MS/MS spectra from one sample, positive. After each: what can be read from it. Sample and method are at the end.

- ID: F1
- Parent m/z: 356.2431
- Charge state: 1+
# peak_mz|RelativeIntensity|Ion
356.2440|100.00|C19H34NO5+ precursor
153.1274|82.57|C10H17O+
135.1167|39.40|C10H15+
93.0699|25.56|C7H9+
67.0546|23.43|C5H7+
107.0855|22.18|C8H11+
85.0285|21.12|C4H5O2+
60.0812|18.68|C3H10N+
203.0702|18.08|
81.0700|17.88|C6H9+
Likely formula C19H33NO5 ([M+H]+, ion C19H34NO5+). (p = 0.90). tR 4.3 min.

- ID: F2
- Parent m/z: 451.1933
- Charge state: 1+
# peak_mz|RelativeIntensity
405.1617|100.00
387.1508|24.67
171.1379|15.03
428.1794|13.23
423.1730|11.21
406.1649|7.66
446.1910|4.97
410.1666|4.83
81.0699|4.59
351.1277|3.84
No annotation. tR 5.3 min.

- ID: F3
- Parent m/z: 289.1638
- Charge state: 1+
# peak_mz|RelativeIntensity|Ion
217.1224|100.00|C14H17O2+ (loss of H8O4)
235.1328|71.83|C14H19O3+ (loss of 3 H2O)
121.0647|68.41|C8H9O+
211.1328|52.83|C12H19O3+ (loss of C2H6O3)
253.1431|45.46|C14H21O4+ (loss of 2 H2O)
193.1221|44.09|C12H17O2+ (loss of C2H8O4)
147.1167|35.08|C11H15+
199.1115|31.93|C14H15O+ (loss of H10O5)
175.1116|29.13|C12H15O+
93.0698|25.68|C7H9+
Likely formula C14H24O6 ([M+H]+, ion C14H25O6+). (p = 0.99). tR 3.2 min.
Ranked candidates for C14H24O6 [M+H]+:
- 3,10-dihydroxy-4,9-dimethyldodec-6-enedioic acid, CC(CC=CCC(C)C(O)CC(=O)O)C(O)CC(=O)O, p=30%
- other, p=70%

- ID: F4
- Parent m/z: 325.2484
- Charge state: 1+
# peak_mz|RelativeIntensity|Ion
118.0861|100.00|C5H12NO2+
208.1695|56.20|C13H22NO+
101.0596|34.30|C5H9O2+
100.0756|10.82|C5H10NO+
180.1745|5.74|C12H22N+
110.0600|3.87|
209.1729|3.85|
119.0902|2.26|
55.0547|2.20|
56.0499|1.81|
Likely formula C18H32N2O3 ([M+H]+, ion C18H33N2O3+). (p = 0.73). tR 4.4 min.

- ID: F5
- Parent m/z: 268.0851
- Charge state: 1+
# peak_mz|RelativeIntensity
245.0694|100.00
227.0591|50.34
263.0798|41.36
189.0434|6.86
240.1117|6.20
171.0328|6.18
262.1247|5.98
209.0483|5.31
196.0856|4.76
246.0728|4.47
No annotation. tR 3.2 min.

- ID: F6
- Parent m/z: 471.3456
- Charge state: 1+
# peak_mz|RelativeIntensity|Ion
205.1587|100.00|C14H21O+
201.1636|86.77|C15H21+
299.2572|69.38|C18H35O3+
189.1637|46.12|C14H21+
187.1481|36.79|C14H19+
95.0855|33.11|C7H11+
119.0854|30.32|C9H11+
147.1167|28.83|C11H15+
177.1637|26.37|C13H21+
121.1011|26.17|C9H13+
Composition C30H47O4+; not identified further. Likely class: Prenol lipids. (p = 1.00). tR 5.5 min.

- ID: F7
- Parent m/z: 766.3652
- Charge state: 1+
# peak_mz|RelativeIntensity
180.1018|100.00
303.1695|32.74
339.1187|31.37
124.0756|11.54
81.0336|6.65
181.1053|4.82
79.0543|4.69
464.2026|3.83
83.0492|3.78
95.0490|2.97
Unassigned. tR 3.9 min.

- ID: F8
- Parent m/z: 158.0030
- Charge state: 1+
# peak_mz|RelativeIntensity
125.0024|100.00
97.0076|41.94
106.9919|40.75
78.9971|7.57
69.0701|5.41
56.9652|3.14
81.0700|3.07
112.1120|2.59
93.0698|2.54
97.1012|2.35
Unknown. tR 3.3 min.

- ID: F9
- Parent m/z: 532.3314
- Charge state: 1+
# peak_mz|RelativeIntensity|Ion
101.0598|100.00|C5H9O2+
89.0598|20.63|C4H9O2+
452.3162|13.53|
133.0860|11.49|
57.0340|3.45|
87.0441|2.79|
177.1125|2.47|
453.3199|2.43|
145.0859|2.21|
102.0628|2.17|
Likely formula C23H46O12 ([M+NH4]+, ion C23H50NO12+). (p = 0.92). tR 3.5 min.
Ranked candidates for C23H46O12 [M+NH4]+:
- COC(=O)CCCOCCOCCOCCOCCOCCOCCOCCOCCOCCO (in silico), p=4%
- CCOC(=O)CCOCCOCCOCCOCCOCCOCCOCCOCCOCCO, p=4%
- OCCOCCOCCOCCOCCOCCOCCOCCOCCOCCOCC1CO1, p=3%
- other, p=89%

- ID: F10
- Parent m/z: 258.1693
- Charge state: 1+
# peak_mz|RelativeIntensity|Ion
148.0968|100.00|C6H14NO3+
83.0856|84.62|C6H11+
84.0808|53.32|C5H10N+
258.1696|50.93|C13H24NO4+ precursor
212.1644|37.94|C12H22NO2+ (loss of CH2O2)
102.0913|30.91|C5H12NO+
234.9514|17.18|
85.0648|15.67|C5H9O+
86.0964|8.70|C5H12N+
111.0804|8.36|C7H11O+
Likely formula C13H23NO4 ([M+H]+, ion C13H24NO4+). (p = 0.92). tR 3.0 min.

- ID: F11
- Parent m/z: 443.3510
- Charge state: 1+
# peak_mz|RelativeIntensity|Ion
165.0909|100.00|C10H13O2+
95.0854|23.86|C7H11+
81.0699|22.52|C6H9+
69.0701|16.66|C5H9+
109.1011|14.86|C8H13+
205.1222|12.54|C13H17O2+
123.1167|10.07|C9H15+
83.0855|8.22|C6H11+
203.1794|7.25|
137.1323|7.12|
Level 3: related to the [M+H]+ ion of ergocalciferol, C=C1CCC(O)CC1=CC=C1CCCC2(C)C1CCC2C(C)C=CC(C)C(C)C, with +CH2O2 (+46.0055 Da). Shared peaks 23, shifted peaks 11. Likely C29H46O3, observed as [M+H]+. The link is tentative. tR 6.3 min.

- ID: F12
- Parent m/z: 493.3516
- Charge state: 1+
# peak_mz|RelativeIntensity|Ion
165.0910|100.00|C10H13O2+
205.1222|25.07|C13H17O2+
439.3202|17.85|C29H43O3+ (loss of 3 H2O)
203.1064|14.51|C13H15O2+
95.0854|9.53|C7H11+
81.0700|9.08|C6H9+
149.0961|6.53|C10H13O+
137.0959|6.32|C9H13O+
109.1011|6.22|C8H13+
161.1323|5.69|C12H17+
Composition C29H49O6+; not identified further. Likely class: Prenol lipids. (p = 0.98). tR 6.2 min.

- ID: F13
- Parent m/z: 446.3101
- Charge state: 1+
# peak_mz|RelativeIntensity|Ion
130.0498|100.00|C5H8NO3+
148.0603|72.75|C5H10NO4+
84.0445|38.89|C4H6NO+
102.0549|20.59|C4H8NO2+
285.1843|15.53|
133.1010|10.75|
429.2999|8.39|
95.0855|7.46|C7H11+
286.1884|6.63|
81.0700|6.35|C6H9+
Likely formula C23H43NO7 ([M+H]+, ion C23H44NO7+). Likely class: Carboxylic acids and derivatives. (p = 0.96). tR 5.2 min.
Ranked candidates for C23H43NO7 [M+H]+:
- CCCCCCCCC(O)C(O)CCCCCCCC(=O)NC(CCC(=O)O)C(=O)O (in silico), p=6%
- O=C(O)CCC(NC(=O)CC(O)CCCCCCCCCCCCCCCO)C(=O)O (in silico), p=5%
- CCCCCC(OC(=O)CCC(N)C(=O)O)C(O)CCCCCCCCCCC(=O)O, p=5%
- other, p=84%

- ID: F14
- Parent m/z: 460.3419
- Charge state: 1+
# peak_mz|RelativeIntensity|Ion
165.0910|100.00|C10H13O2+
460.3426|90.92|C28H46NO4+ precursor
89.0597|20.47|
95.0855|15.38|C7H11+
81.0700|14.04|C6H9+
205.1226|13.02|C13H17O2+
109.1011|10.84|C8H13+
166.0944|10.27|
133.0861|9.30|
107.0855|9.02|C8H11+
Composition C28H46NO4+; not identified further. (p = 1.00). tR 5.6 min.

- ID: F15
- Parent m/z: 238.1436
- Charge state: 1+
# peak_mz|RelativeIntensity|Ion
221.1173|100.00|C13H17O3+ (loss of NH3)
238.1437|96.19|C13H20NO3+ precursor
154.0862|35.74|C8H12NO2+ (loss of C5H8O)
193.1221|11.81|C12H17O2+ (loss of CH3NO)
57.0703|9.23|C4H9+
89.0597|9.23|
70.0654|8.98|C4H8N+
220.1331|6.74|C13H18NO2+ (loss of H2O)
222.1206|6.12|
138.0549|5.04|C7H8NO2+
Composition C13H20NO3+; not identified further. (p = 1.00). tR 2.8 min.

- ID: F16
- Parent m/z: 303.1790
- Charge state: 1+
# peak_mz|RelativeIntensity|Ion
123.1168|100.00|C9H15+
81.0700|86.13|C6H9+
260.1344|18.66|
95.0855|13.90|C7H11+
69.0338|12.47|C4H5O+
67.0545|12.43|C5H7+
251.1296|8.80|
256.2631|7.42|
169.1588|6.26|C11H21O+
79.0544|5.71|C6H7+
Likely formula C15H26O6 ([M+H]+, ion C15H27O6+). (p = 0.91). tR 5.2 min.

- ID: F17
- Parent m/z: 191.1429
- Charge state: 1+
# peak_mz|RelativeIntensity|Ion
133.1011|100.00|
191.1429|88.72|C13H19O+ precursor
173.1324|40.97|C13H17+ (loss of H2O)
130.0650|28.64|
107.0854|19.64|C8H11+ (loss of C5H8O)
121.1011|18.92|C9H13+ (loss of C4H6O)
69.0338|18.44|C4H5O+
137.0961|15.98|C9H13O+ (loss of C4H6)
131.0854|14.69|C10H11+ (loss of C3H8O)
135.0802|14.28|C9H11O+ (loss of C4H8)
Composition C13H19O+; not identified further. (p = 1.00). tR 3.7 min.

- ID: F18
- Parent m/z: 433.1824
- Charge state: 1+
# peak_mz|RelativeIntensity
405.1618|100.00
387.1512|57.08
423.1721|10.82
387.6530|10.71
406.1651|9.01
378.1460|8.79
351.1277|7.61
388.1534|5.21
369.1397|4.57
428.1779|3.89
No annotation. tR 5.4 min.

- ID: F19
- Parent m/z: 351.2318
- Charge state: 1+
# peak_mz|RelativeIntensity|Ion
351.2332|100.00|C24H31O2+ precursor
305.2256|42.31|C23H29+ (loss of CH2O2)
333.2214|17.98|C24H29O+ (loss of H2O)
159.1168|13.81|C12H15+
95.0855|10.16|C7H11+
195.1167|10.07|C15H15+
243.1376|9.90|C16H19O2+
209.1326|9.43|C16H17+
199.1481|8.99|C15H19+
197.1323|8.56|C15H17+
Composition C24H31O2+; not identified further. Likely class: Steroids and steroid derivatives. (p = 1.00). tR 4.4 min.

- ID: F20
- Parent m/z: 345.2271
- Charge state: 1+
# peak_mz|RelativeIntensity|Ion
121.1011|100.00|C9H13+
291.1947|96.88|C18H27O3+ (loss of 3 H2O)
273.1844|80.57|C18H25O2+ (loss of H8O4)
149.0961|72.51|C10H13O+
139.1116|58.06|C9H15O+
203.1276|55.03|C10H19O4+
125.0960|44.65|C8H13O+
81.0700|44.60|C6H9+
107.0854|38.77|C8H11+
211.1324|35.64|C12H19O3+
Likely formula C18H32O6 ([M+H]+, ion C18H33O6+). (p = 0.98). tR 4.1 min.
Ranked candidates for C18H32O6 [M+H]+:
- delta14-9-PhytoF, CCC(O)C=CC(O)C1CC(O)C(CCCCCCCC(=O)O)O1, p=13%
- FA 18:2+4O, CCC(O)C1CC(O)C(C=CC(O)CCCCCCCC(=O)O)O1, p=8%
- delta10-13-PhytoF, CCC1OC(C(O)C=CC(O)CCCCCCCC(=O)O)CC1O, p=6%
- delta14-10-PhytoF, CCC(O)C=CC1OC(C(O)CCCCCCCC(=O)O)CC1O, p=4%
- other, p=69%

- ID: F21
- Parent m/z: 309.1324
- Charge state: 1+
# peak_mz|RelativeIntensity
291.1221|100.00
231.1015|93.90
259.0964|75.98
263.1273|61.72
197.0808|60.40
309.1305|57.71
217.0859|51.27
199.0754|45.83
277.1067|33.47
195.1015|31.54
Unknown. tR 4.4 min.

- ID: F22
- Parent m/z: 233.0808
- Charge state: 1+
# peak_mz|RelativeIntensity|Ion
215.0702|100.00|C13H11O3+ (loss of H2O)
233.0807|95.41|C13H13O4+ precursor
137.0233|70.21|C7H5O3+ (loss of C6H8O)
213.0545|15.37|
105.0334|14.75|C7H5O+
187.0752|9.97|C12H11O2+ (loss of CH2O2)
197.0595|9.46|C13H9O2+ (loss of 2 H2O)
216.0738|6.13|
159.0804|5.52|C11H11O+ (loss of C2H2O3)
139.0390|4.13|C7H7O3+ (loss of C6H6O)
Likely formula C13H12O4 ([M+H]+, ion C13H13O4+). (p = 0.95). tR 3.0 min.

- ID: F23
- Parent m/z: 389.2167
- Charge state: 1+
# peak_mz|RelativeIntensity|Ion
255.1587|100.00|C14H23O4+
237.1481|52.34|C14H21O3+
219.1379|47.22|
173.1324|35.55|C13H17+
353.2471|31.91|
209.1532|31.23|C13H21O2+
201.1272|27.61|C14H17O+
167.1430|26.56|C11H19O+
95.0854|21.45|C7H11+
121.0647|21.28|C8H9O+
Likely formula C19H32O8 ([M+H]+, ion C19H33O8+). (p = 0.97). tR 4.2 min.

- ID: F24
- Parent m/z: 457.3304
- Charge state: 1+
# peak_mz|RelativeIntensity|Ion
165.0909|100.00|C10H13O2+
205.1221|22.47|C13H17O2+
203.1064|13.40|C13H15O2+
95.0854|10.35|C7H11+
81.0700|9.62|C6H9+
439.3200|9.11|C29H43O3+ (loss of H2O)
191.1064|7.64|C12H15O2+
109.1011|7.51|C8H13+
69.0701|7.50|C5H9+
137.0960|6.84|C9H13O+
Composition C29H45O4+; not identified further. (p = 1.00). tR 6.2 min.

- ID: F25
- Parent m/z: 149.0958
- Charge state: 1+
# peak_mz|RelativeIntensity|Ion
149.0961|100.00|C10H13O+ precursor
121.1011|28.54|C9H13+ (loss of CO)
131.0855|16.43|C10H11+ (loss of H2O)
105.0699|13.33|C8H9+ (loss of C2H4O)
91.0542|12.73|C7H7+ (loss of C3H6O)
93.0698|11.57|C7H9+ (loss of C3H4O)
121.0648|11.54|C8H9O+ (loss of C2H4)
123.0804|4.66|C8H11O+ (loss of C2H2)
116.0621|4.66|C9H8+•
79.0544|4.48|C6H7+ (loss of C4H6O)
Composition C10H13O+; not identified further. (p = 1.00). tR 2.6 min.

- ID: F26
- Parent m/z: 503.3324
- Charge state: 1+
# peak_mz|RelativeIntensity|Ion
187.1481|100.00|C14H19+
201.1637|66.06|C15H21+
185.1325|62.40|C14H17+
133.1011|60.21|
119.0855|57.47|C9H11+
173.1325|56.88|C13H17+
95.0855|54.20|C7H11+
107.0855|50.78|C8H11+
199.1479|47.88|C15H19+
421.3100|47.66|C29H41O2+ (loss of CH6O4)
Likely formula C30H46O6 ([M+H]+, ion C30H47O6+). (p = 0.92). tR 5.2 min.

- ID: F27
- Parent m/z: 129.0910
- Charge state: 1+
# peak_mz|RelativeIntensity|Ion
93.0699|100.00|C7H9+ (loss of 2 H2O)
129.0910|79.05|C7H13O2+ precursor
67.0546|38.18|C5H7+ (loss of C2H6O2)
111.0804|36.21|C7H11O+ (loss of H2O)
83.0856|23.06|C6H11+ (loss of CH2O2)
91.0542|17.00|
55.0547|13.26|C4H7+ (loss of C3H6O2)
88.9526|9.22|
57.0340|8.14|C3H5O+ (loss of C4H8O)
84.0809|5.03|
Likely formula C7H12O2 ([M+H]+, ion C7H13O2+). (p = 0.78). tR 3.4 min.

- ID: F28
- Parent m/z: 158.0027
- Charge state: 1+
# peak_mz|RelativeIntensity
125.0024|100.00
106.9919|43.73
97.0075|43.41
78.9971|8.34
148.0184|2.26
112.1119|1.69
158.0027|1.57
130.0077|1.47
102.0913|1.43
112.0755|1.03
No annotation. tR 5.0 min.

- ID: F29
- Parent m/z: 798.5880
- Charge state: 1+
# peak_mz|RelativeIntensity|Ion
355.2631|100.00|C24H35O2+
373.2734|95.07|C24H37O3+
391.2845|86.67|C24H39O4+
81.0336|42.82|C5H5O+
89.0596|37.08|
79.0543|31.23|C6H7+
83.0492|30.96|C5H7O+
337.2521|30.30|C24H33O+
93.0698|24.19|C7H9+
81.0699|23.19|C6H9+
Composition C48H80NO8+; not identified further. This ion alone may not settle the call. (p = 0.96). tR 5.3 min.

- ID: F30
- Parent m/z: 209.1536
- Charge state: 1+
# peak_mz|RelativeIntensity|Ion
191.1429|100.00|C13H19O+ (loss of H2O)
209.1532|75.10|C13H21O2+ precursor
125.0960|65.38|C8H13O+ (loss of C5H8O)
173.1326|34.64|C13H17+ (loss of 2 H2O)
107.0855|31.71|C8H11+
135.0805|28.15|C9H11O+ (loss of C4H10O)
151.1118|22.18|C10H15O+ (loss of C3H6O)
69.0338|20.50|C4H5O+
133.1011|19.57|
121.1011|17.83|C9H13+ (loss of C4H8O2)
Composition C13H21O2+; not identified further. (p = 1.00). tR 3.7 min.
Ranked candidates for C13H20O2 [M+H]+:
- CC(=O)C=CC12OC1(C)CCCC2(C)C, p=19%
- Theaspirone, CC1=CC(=O)CC(C)(C)C12CCC(C)O2, p=3%
- other, p=78%

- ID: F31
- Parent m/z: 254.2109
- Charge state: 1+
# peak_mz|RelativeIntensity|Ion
208.1696|100.00|C13H22NO+ (loss of C2H6O)
236.2008|36.82|C15H26NO+ (loss of H2O)
110.0600|35.94|C6H8NO+
93.0699|29.64|C7H9+
107.0855|21.46|C8H11+
135.1167|17.91|C10H15+
79.0544|16.69|C6H7+
190.0931|13.28|
81.0700|10.62|C6H9+
69.0702|10.41|C5H9+
Composition C15H28NO2+; not identified further. (p = 0.99). tR 5.4 min.

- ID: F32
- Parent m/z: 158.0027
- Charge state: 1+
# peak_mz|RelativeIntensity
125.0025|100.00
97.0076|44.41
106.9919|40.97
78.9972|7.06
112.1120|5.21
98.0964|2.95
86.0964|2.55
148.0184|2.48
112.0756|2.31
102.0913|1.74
No annotation. tR 5.7 min.

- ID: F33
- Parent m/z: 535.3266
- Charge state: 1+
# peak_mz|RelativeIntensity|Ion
217.1588|100.00|C15H21O+
173.1325|86.38|C13H17+
263.1638|86.18|C16H23O3+
175.1482|85.16|C13H19+
199.1480|76.12|C15H19+
119.0855|73.34|C9H11+
89.0597|69.87|
191.1429|65.33|C13H19O+
189.1273|61.38|C13H17O+
145.1012|60.89|C11H13+
Likely formula C30H46O8 ([M+H]+, ion C30H47O8+). (p = 0.98). tR 3.5 min.

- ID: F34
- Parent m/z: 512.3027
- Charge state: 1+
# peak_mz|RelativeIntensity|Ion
151.0753|100.00|C9H11O2+
126.0219|63.92|C2H8NO3S+
191.1065|12.18|C12H15O2+
175.1114|9.21|C12H15O+
189.1275|7.73|C13H17O+
95.0855|7.23|C7H11+
81.0700|5.97|C6H9+
387.2888|5.62|C25H39O3+
73.0651|5.08|C4H9O+
89.0596|4.85|
Likely formula C27H45NO6S ([M+H]+, ion C27H46NO6S+). (p = 0.82). tR 5.4 min.
Ranked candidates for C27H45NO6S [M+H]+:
- Cc1c(O)cc2c(c1C)OC(C)(CCCC(C)CCCC(C)CCC(=O)NCCS(=O)(=O)O)CC2 (in silico), p=17%
- other, p=83%

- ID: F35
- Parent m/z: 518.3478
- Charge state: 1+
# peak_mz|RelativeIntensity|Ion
518.3477|100.00|C30H48NO6+ precursor
89.0597|18.07|
87.0441|17.13|C4H7O2+
133.0859|10.73|
73.0287|4.17|C3H5O2+
103.0389|3.03|C4H7O3+
121.1010|2.94|C9H13+
119.0855|2.94|C9H11+
177.1125|2.70|
145.1012|2.61|C11H13+
Ion formula probably C30H48NO6+. (p = 0.87). tR 3.1 min.

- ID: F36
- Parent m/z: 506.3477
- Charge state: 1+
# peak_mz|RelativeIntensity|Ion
506.3478|100.00|C29H48NO6+ precursor
73.0286|19.17|C3H5O2+
89.0597|19.17|
133.0859|8.37|
488.3379|4.06|C29H46NO5+ (loss of H2O)
85.0285|3.32|C4H5O2+
177.1125|2.84|
95.0855|2.61|C7H11+
87.0440|2.38|C4H7O2+
81.0700|2.24|C6H9+
Ion formula probably C29H48NO6+. (p = 0.89). tR 3.8 min.

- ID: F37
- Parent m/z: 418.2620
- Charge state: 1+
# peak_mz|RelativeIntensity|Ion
173.1172|100.00|C9H17O3+
122.0269|61.52|C3H8NO2S+
109.1012|42.33|C8H13+
155.1066|34.77|C9H15O2+
161.1325|29.91|C12H17+
95.0855|22.60|C7H11+
179.1430|22.25|C12H19O+
69.0701|19.27|C5H9+
67.0545|15.81|C5H7+
81.0700|14.81|C6H9+
Likely formula C21H39NO5S ([M+H]+, ion C21H40NO5S+). Likely class: Fatty Acyls. (p = 0.93). tR 4.6 min.

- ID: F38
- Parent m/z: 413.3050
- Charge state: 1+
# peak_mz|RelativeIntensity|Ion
253.1948|100.00|C19H25+
395.2945|15.31|C27H39O2+ (loss of H2O)
147.1167|10.35|C11H15+
157.1012|9.03|C12H13+
159.1168|8.07|C12H15+
254.1982|7.86|
109.1011|6.84|C8H13+
171.1167|6.84|C13H15+
413.3049|6.30|C27H41O3+ precursor
121.1011|5.59|C9H13+
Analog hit: diosgenin | CC1CCC2(OC1)OC1CC3C4CC=C5CC(O)CCC5(C)C4CCC3(C)C1C2C | [M+H-H2O]+ | delta +15.9949 | +O. (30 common, 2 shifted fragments) Ion formula C27H41O3+. Treat the relationship as a lead only. tR 4.8 min.

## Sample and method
Source: Homo sapiens
Mass spectrometer: Q Exactive
Study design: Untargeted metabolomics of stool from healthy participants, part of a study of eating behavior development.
Clinical group: healthy
Method: C18 RP-UHPLC, Q Exactive, positive mode
Material: stool
Extract: ethanol-water (9:1)
Study: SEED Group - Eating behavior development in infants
